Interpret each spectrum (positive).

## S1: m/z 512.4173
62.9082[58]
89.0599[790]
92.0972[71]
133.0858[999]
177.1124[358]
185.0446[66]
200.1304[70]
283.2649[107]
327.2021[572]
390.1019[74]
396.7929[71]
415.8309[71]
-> Ion C26H58NO8+, likely [M+NH4]+ of C26H54O8; structure open. Likely class: Organooxygen compounds.
Peak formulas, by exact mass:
- 327.2021 = C14H31O8+
- 177.1124 = C8H17O4+
- 133.0858 = C6H13O3+
- 89.0599 = C4H9O2+
Structure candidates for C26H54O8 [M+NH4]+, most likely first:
- Dodecylheptaglycol, CCCCCCCCCCCCOCCOCCOCCOCCOCCOCCOCCO: 0.30
- CCCCCCCCCCC(C)OCCOCCOCCOCCOCCOCCOCCO (in silico): 0.05
- not listed: 0.65

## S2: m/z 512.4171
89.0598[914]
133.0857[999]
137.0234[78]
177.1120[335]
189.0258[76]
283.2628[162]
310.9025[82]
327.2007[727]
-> Ion C26H58NO8+, likely [M+NH4]+ of C26H54O8; structure open. Likely class: Organooxygen compounds.
Peak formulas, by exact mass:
- 327.2007 = C14H31O8+
- 177.1120 = C8H17O4+
- 137.0234 = C7H5O3+
- 133.0857 = C6H13O3+
- 89.0598 = C4H9O2+
Structure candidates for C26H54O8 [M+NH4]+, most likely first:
- Dodecylheptaglycol, CCCCCCCCCCCCOCCOCCOCCOCCOCCOCCOCCO: 0.30
- CCCCCCCCCCC(C)OCCOCCOCCOCCOCCOCCOCCO (in silico): 0.05
- not listed: 0.65

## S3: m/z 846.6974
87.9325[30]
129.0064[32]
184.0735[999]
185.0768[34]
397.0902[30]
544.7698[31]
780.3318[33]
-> Fragments are those of a phosphatidylcholine. Mass fits PC 40:0, C48H96NO8P, as [M+H]+. Sum composition; the individual chains are not resolved.
Peak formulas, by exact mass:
- 184.0735 = C5H15NO4P+

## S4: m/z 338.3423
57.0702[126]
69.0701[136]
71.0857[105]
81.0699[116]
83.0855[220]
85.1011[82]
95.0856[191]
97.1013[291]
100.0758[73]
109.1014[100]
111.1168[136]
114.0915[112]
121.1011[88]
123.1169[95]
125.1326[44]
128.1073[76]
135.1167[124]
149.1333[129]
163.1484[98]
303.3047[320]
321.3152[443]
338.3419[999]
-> [M+H]+ of FA 22:1 amide, C22H43NO; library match, given at the level the spectrum supports. Class: fatty acid amide.
Peak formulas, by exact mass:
- 338.3419 = precursor
- 321.3152 = C22H41O+ (NH3 lost)
- 303.3047 = C22H39+ (H2O + NH3 lost)
- 163.1484 = C12H19+
- 149.1333 = C11H17+
- 135.1167 = C10H15+
- 128.1073 = C7H14NO+
- 125.1326 = C9H17+
- 123.1169 = C9H15+
- 121.1011 = C9H13+
- 114.0915 = C6H12NO+
- 111.1168 = C8H15+
- 109.1014 = C8H13+
- 100.0758 = C5H10NO+
- 97.1013 = C7H13+
- 95.0856 = C7H11+
- 85.1011 = C6H13+
- 83.0855 = C6H11+
- 81.0699 = C6H9+
- 71.0857 = C5H11+
- 69.0701 = C5H9+
- 57.0702 = C4H9+

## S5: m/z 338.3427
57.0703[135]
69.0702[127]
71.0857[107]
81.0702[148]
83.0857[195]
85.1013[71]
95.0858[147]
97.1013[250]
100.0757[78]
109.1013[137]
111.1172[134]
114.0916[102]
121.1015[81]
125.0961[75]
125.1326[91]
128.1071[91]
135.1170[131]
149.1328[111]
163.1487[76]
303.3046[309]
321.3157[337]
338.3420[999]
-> The ion is C22H44NO+. Likely class: Fatty Acyls. Possibly formed in the source.
Peak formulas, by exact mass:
- 338.3420 = precursor
- 321.3157 = C22H41O+ (NH3 lost)
- 303.3046 = C22H39+ (H2O + NH3 lost)
- 163.1487 = C12H19+
- 149.1328 = C11H17+
- 135.1170 = C10H15+
- 128.1071 = C7H14NO+
- 125.1326 = C9H17+
- 125.0961 = C8H13O+
- 121.1015 = C9H13+
- 114.0916 = C6H12NO+
- 111.1172 = C8H15+
- 109.1013 = C8H13+
- 100.0757 = C5H10NO+
- 97.1013 = C7H13+
- 95.0858 = C7H11+
- 85.1013 = C6H13+
- 83.0857 = C6H11+
- 81.0702 = C6H9+
- 71.0857 = C5H11+
- 69.0702 = C5H9+
- 57.0703 = C4H9+

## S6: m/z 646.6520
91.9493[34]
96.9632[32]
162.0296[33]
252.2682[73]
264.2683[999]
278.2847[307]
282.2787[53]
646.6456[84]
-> [M+H-H2O]+ of Cer 43:1;O2, C43H85NO3 (rule-based lipid annotation). Sum composition; the individual chains are not resolved.
Peak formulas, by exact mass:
- 646.6456 = precursor
- 282.2787 = C18H36NO+
- 278.2847 = C19H36N+
- 264.2683 = C18H34N+
- 252.2682 = C17H34N+

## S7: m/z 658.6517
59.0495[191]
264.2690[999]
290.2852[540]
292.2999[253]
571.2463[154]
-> ceramide; Cer 44:2;O2; C44H85NO3; [M+H-H2O]+. Only the total of carbons and double bonds is known.
Peak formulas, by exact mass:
- 292.2999 = C20H38N+
- 290.2852 = C20H36N+
- 264.2690 = C18H34N+
- 59.0495 = C3H7O+

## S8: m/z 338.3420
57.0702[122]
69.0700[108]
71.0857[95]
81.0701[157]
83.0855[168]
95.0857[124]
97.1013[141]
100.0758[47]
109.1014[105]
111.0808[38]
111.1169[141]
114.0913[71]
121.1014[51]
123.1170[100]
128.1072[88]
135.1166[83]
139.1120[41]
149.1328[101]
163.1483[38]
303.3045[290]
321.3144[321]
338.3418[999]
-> The ion is C22H44NO+. Likely class: Fatty Acyls. Possibly formed in the source.
Peak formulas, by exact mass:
- 338.3418 = precursor
- 321.3144 = C22H41O+ (NH3 lost)
- 303.3045 = C22H39+ (H2O + NH3 lost)
- 163.1483 = C12H19+
- 149.1328 = C11H17+
- 139.1120 = C9H15O+
- 135.1166 = C10H15+
- 128.1072 = C7H14NO+
- 123.1170 = C9H15+
- 121.1014 = C9H13+
- 114.0913 = C6H12NO+
- 111.1169 = C8H15+
- 111.0808 = C7H11O+
- 109.1014 = C8H13+
- 100.0758 = C5H10NO+
- 97.1013 = C7H13+
- 95.0857 = C7H11+
- 83.0855 = C6H11+
- 81.0701 = C6H9+
- 71.0857 = C5H11+
- 69.0700 = C5H9+
- 57.0702 = C4H9+

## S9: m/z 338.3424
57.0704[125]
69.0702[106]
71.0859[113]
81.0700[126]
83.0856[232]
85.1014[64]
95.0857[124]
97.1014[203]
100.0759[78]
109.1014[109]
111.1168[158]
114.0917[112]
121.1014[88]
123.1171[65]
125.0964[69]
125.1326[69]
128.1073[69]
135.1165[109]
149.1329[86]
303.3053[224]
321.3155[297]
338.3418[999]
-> C22H43NO, seen as [M+H]+: FA 22:1 amide. The chain is known only by its carbons and double bonds. Class: fatty acid amide.
Peak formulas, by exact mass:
- 338.3418 = precursor
- 321.3155 = C22H41O+ (NH3 lost)
- 303.3053 = C22H39+ (H2O + NH3 lost)
- 149.1329 = C11H17+
- 135.1165 = C10H15+
- 128.1073 = C7H14NO+
- 125.1326 = C9H17+
- 125.0964 = C8H13O+
- 123.1171 = C9H15+
- 121.1014 = C9H13+
- 114.0917 = C6H12NO+
- 111.1168 = C8H15+
- 109.1014 = C8H13+
- 100.0759 = C5H10NO+
- 97.1014 = C7H13+
- 95.0857 = C7H11+
- 85.1014 = C6H13+
- 83.0856 = C6H11+
- 81.0700 = C6H9+
- 71.0859 = C5H11+
- 69.0702 = C5H9+
- 57.0704 = C4H9+

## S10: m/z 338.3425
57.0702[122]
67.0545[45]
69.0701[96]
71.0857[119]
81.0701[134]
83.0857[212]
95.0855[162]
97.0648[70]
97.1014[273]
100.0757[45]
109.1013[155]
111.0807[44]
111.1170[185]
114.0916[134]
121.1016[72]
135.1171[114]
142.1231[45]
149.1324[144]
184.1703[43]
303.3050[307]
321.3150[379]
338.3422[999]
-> The ion is C22H44NO+. Likely class: Fatty Acyls. Possibly formed in the source.
Peak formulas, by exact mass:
- 338.3422 = precursor
- 321.3150 = C22H41O+ (NH3 lost)
- 303.3050 = C22H39+ (H2O + NH3 lost)
- 184.1703 = C11H22NO+
- 149.1324 = C11H17+
- 142.1231 = C8H16NO+
- 135.1171 = C10H15+
- 121.1016 = C9H13+
- 114.0916 = C6H12NO+
- 111.1170 = C8H15+
- 111.0807 = C7H11O+
- 109.1013 = C8H13+
- 100.0757 = C5H10NO+
- 97.1014 = C7H13+
- 97.0648 = C6H9O+
- 95.0855 = C7H11+
- 83.0857 = C6H11+
- 81.0701 = C6H9+
- 71.0857 = C5H11+
- 69.0701 = C5H9+
- 67.0545 = C5H7+
- 57.0702 = C4H9+

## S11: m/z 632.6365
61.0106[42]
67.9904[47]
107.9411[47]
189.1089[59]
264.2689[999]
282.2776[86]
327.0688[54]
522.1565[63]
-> [M+H-H2O]+ of Cer 18:1;O2/24:0, C42H83NO3 (rule-based lipid annotation). Double-bond positions are not determined.
Peak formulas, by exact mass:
- 264.2689 = C18H34N+

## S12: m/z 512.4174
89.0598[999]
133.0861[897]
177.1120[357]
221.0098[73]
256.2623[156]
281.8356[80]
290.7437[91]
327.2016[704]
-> Ion C26H58NO8+, likely [M+NH4]+ of C26H54O8; structure open. Likely class: Organooxygen compounds.
Peak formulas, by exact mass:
- 327.2016 = C14H31O8+
- 177.1120 = C8H17O4+
- 133.0861 = C6H13O3+
- 89.0598 = C4H9O2+
Structure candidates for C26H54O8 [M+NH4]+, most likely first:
- Dodecylheptaglycol, CCCCCCCCCCCCOCCOCCOCCOCCOCCOCCOCCO: 0.30
- CCCCCCCCCCC(C)OCCOCCOCCOCCOCCOCCOCCO (in silico): 0.05
- not listed: 0.65

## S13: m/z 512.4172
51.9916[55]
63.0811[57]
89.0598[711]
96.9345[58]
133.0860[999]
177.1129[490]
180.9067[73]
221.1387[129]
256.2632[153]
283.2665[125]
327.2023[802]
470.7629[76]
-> Ion C26H58NO8+, likely [M+NH4]+ of C26H54O8; structure open. Likely class: Organooxygen compounds.
Peak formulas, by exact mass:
- 327.2023 = C14H31O8+
- 256.2632 = C16H34NO+
- 221.1387 = C10H21O5+
- 177.1129 = C8H17O4+
- 133.0860 = C6H13O3+
- 89.0598 = C4H9O2+
Structure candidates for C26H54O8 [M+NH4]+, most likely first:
- Dodecylheptaglycol, CCCCCCCCCCCCOCCOCCOCCOCCOCCOCCOCCO: 0.30
- CCCCCCCCCCC(C)OCCOCCOCCOCCOCCOCCOCCO (in silico): 0.05
- not listed: 0.65

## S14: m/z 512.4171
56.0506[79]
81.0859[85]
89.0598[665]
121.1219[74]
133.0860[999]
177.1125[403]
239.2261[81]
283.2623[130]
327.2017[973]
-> Ion C26H58NO8+, likely [M+NH4]+ of C26H54O8; structure open. Likely class: Organooxygen compounds.
Peak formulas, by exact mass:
- 327.2017 = C14H31O8+
- 177.1125 = C8H17O4+
- 133.0860 = C6H13O3+
- 89.0598 = C4H9O2+
Structure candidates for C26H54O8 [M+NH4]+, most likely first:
- Dodecylheptaglycol, CCCCCCCCCCCCOCCOCCOCCOCCOCCOCCOCCO: 0.30
- CCCCCCCCCCC(C)OCCOCCOCCOCCOCCOCCOCCO (in silico): 0.05
- not listed: 0.65

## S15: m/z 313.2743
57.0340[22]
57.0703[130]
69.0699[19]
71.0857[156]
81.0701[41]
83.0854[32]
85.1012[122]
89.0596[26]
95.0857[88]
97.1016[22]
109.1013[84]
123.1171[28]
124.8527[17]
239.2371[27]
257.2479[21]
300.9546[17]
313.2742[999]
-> The ion is C19H37O3+. Likely class: Glycerolipids.
Peak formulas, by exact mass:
- 313.2742 = precursor
- 257.2479 = C16H33O2+ (C3H4O lost)
- 239.2371 = C16H31O+ (C3H6O2 lost)
- 123.1171 = C9H15+
- 109.1013 = C8H13+
- 97.1016 = C7H13+
- 95.0857 = C7H11+
- 85.1012 = C6H13+
- 83.0854 = C6H11+
- 81.0701 = C6H9+
- 71.0857 = C5H11+
- 69.0699 = C5H9+
- 57.0703 = C4H9+
- 57.0340 = C3H5O+

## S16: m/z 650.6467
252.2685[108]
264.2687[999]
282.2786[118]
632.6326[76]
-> ceramide; Cer 18:1;O2/24:0; C42H83NO3; [M+H]+. Double-bond positions are not determined.
Peak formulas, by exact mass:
- 632.6326 = C42H82NO2+ (H2O lost)
- 282.2786 = C18H36NO+
- 264.2687 = C18H34N+
- 252.2685 = C17H34N+

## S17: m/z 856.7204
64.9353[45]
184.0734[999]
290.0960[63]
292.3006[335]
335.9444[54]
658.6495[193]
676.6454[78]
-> [M+H]+ of PC O-42:2, C50H98NO7P (rule-based lipid annotation). Only the total of carbons and double bonds is known.
Peak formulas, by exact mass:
- 658.6495 = C44H84NO2+
- 292.3006 = C20H38N+
- 184.0734 = C5H15NO4P+

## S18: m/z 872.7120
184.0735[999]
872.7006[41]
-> PC 42:1, C50H98NO8P, [M+H]+; phosphatidylcholine by its class-specific fragments.
Peak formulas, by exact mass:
- 184.0735 = C5H15NO4P+

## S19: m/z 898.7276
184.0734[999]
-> Ion C52H101NO8P+, likely [M+H]+ of C52H100NO8P; structure open. Likely class: Glycerophospholipids.
Peak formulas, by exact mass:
- 184.0734 = C5H15NO4P+

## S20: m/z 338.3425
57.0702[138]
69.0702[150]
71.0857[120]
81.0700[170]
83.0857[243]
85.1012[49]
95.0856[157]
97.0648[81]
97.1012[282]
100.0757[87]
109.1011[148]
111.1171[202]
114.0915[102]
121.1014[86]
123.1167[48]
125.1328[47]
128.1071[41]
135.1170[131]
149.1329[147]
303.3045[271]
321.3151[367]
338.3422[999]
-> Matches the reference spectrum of FA 22:1 amide: C22H43NO, ion [M+H]+. The chain is known only by its carbons and double bonds. Class: fatty acid amide.
Peak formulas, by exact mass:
- 338.3422 = precursor
- 321.3151 = C22H41O+ (NH3 lost)
- 303.3045 = C22H39+ (H2O + NH3 lost)
- 149.1329 = C11H17+
- 135.1170 = C10H15+
- 128.1071 = C7H14NO+
- 125.1328 = C9H17+
- 123.1167 = C9H15+
- 121.1014 = C9H13+
- 114.0915 = C6H12NO+
- 111.1171 = C8H15+
- 109.1011 = C8H13+
- 100.0757 = C5H10NO+
- 97.1012 = C7H13+
- 97.0648 = C6H9O+
- 95.0856 = C7H11+
- 85.1012 = C6H13+
- 83.0857 = C6H11+
- 81.0700 = C6H9+
- 71.0857 = C5H11+
- 69.0702 = C5H9+
- 57.0702 = C4H9+

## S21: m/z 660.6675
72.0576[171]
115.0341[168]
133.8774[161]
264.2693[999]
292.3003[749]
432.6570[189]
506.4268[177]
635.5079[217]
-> Fragments are those of a ceramide. Mass fits Cer 44:1;O2, C44H87NO3, as [M+H-H2O]+. Only the total of carbons and double bonds is known.
Peak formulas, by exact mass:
- 292.3003 = C20H38N+
- 264.2693 = C18H34N+

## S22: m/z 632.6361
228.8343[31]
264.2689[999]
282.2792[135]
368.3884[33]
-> [M+H-H2O]+ of Cer 18:1;O2/24:0, C42H83NO3 (rule-based lipid annotation).
Peak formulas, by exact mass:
- 282.2792 = C18H36NO+
- 264.2689 = C18H34N+

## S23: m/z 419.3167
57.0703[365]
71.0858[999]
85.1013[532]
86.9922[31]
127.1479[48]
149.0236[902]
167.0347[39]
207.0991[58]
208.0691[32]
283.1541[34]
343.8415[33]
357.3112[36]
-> Formula only (level 4): ion C26H43O4+; adduct uncertain.
Peak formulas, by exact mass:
- 149.0236 = C8H5O3+
- 127.1479 = C9H19+
- 85.1013 = C6H13+
- 71.0858 = C5H11+
- 57.0703 = C4H9+

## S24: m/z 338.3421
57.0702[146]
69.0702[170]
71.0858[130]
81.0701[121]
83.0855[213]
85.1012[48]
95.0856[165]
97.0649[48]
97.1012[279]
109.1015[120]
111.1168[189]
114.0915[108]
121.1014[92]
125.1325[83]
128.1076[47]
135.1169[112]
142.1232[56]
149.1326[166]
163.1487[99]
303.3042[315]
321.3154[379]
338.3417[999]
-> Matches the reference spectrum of FA 22:1 amide: C22H43NO, ion [M+H]+. Class: fatty acid amide.
Peak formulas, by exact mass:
- 338.3417 = precursor
- 321.3154 = C22H41O+ (NH3 lost)
- 303.3042 = C22H39+ (H2O + NH3 lost)
- 163.1487 = C12H19+
- 149.1326 = C11H17+
- 142.1232 = C8H16NO+
- 135.1169 = C10H15+
- 128.1076 = C7H14NO+
- 125.1325 = C9H17+
- 121.1014 = C9H13+
- 114.0915 = C6H12NO+
- 111.1168 = C8H15+
- 109.1015 = C8H13+
- 97.1012 = C7H13+
- 97.0649 = C6H9O+
- 95.0856 = C7H11+
- 85.1012 = C6H13+
- 83.0855 = C6H11+
- 81.0701 = C6H9+
- 71.0858 = C5H11+
- 69.0702 = C5H9+
- 57.0702 = C4H9+

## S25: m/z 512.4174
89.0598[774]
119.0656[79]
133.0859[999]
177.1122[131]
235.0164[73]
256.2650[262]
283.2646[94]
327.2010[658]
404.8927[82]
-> The ion is C26H58NO8+. Likely class: Organooxygen compounds.
Peak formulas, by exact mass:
- 327.2010 = C14H31O8+
- 256.2650 = C16H34NO+
- 177.1122 = C8H17O4+
- 133.0859 = C6H13O3+
- 89.0598 = C4H9O2+

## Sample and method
Sample origin: Homo sapiens
Mass spectrometer: Thermo Q Exactive Orbitrap
Study design: Lipidomics of prostate cancer 22Rv1 cells comparing control with two CRISPR knockouts of THEM6, a gene linked to treatment resistance and lipid homeostasis. Each cell line was extracted in three biological replicates with three technical injections each.
Sample metadata: strain: 22Rv1; genotype: wild type control; extract: butanol-methanol 1:1; material: prostate cancer cells; condition: 22rv1_CTL
Project: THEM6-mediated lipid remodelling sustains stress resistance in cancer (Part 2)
